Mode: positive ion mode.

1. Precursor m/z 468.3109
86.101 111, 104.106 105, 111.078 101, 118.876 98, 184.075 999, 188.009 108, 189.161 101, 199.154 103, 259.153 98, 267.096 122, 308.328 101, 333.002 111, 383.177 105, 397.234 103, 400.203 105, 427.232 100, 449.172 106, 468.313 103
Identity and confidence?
LPC 14:0, C22H46NO7P, [M+H]+; lysophosphatidylcholine by its class-specific fragments. Eluted at 353 s.
Peak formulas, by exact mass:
  397.234 C18H38O7P+ (loss of C4H9N)
  468.313 C22H47NO7P+ precursor

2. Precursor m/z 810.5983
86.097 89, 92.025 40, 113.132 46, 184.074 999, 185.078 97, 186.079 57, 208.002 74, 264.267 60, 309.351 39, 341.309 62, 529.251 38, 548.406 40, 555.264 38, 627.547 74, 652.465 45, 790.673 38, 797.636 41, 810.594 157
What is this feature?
Level 3: PC 38:4 | C46H84NO8P | [M+H]+. Eluted at 429 s.
Peak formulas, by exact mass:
  86.097 C5H12N+
  113.132 C8H17+
  264.267 C18H34N+
  548.406 C29H59NO6P+
  652.465 C37H67NO6P+ (loss of C9H18O2)
  810.594 C46H85NO8P+ precursor

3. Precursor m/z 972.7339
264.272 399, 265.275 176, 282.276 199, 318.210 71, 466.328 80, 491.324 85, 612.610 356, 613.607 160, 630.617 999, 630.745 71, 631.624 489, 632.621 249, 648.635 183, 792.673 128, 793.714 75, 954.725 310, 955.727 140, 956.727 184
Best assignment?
C54H102NO13+; most likely C54H101NO13 as [M+H]+. No structure assigned. Class: Sphingolipids. Confidence 0.94. Eluted at 452 s.
Peak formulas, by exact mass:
  612.610 C42H78NO+
  630.617 C42H80NO2+
  792.673 C48H90NO7+ (loss of C6H12O6)
  954.725 C54H100NO12+ (loss of H2O)

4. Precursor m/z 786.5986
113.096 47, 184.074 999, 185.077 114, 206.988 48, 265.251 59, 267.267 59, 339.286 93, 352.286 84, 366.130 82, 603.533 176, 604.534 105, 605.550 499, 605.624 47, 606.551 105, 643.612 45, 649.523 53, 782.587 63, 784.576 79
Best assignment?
PC 36:2, C44H84NO8P, [M+H]+; phosphatidylcholine by its class-specific fragments. Eluted at 472 s.
Peak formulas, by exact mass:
  113.096 C7H13O+
  265.251 C18H33O+
  267.267 C18H35O+
  352.286 C21H38NO3+
  603.533 C39H71O4+ (loss of C5H14NO4P)
  605.550 C39H73O4+ (loss of C5H12NO4P)
  605.624 C41H81O2+ (loss of C3H4NO6P)

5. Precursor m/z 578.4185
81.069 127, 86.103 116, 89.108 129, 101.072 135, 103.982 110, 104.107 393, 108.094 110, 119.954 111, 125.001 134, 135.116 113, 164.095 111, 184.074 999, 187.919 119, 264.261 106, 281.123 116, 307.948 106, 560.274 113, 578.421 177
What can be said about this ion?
Fragments are those of a lysophosphatidylcholine. Mass fits LPC 22:1, C30H60NO7P, as [M+H]+. Double-bond position and branching are not determined. Eluted at 500 s.
Peak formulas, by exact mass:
  81.069 C6H9+
  104.107 C5H14NO+
  135.116 C10H15+
  578.421 C30H61NO7P+ precursor

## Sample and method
Species named by the depositors: Pseudomonas aeruginosa group
Mass spectrometer: maXis
Sample: material: sputum (uncultured); health: cystic fibrosis
Title: WinCF pH Experiments
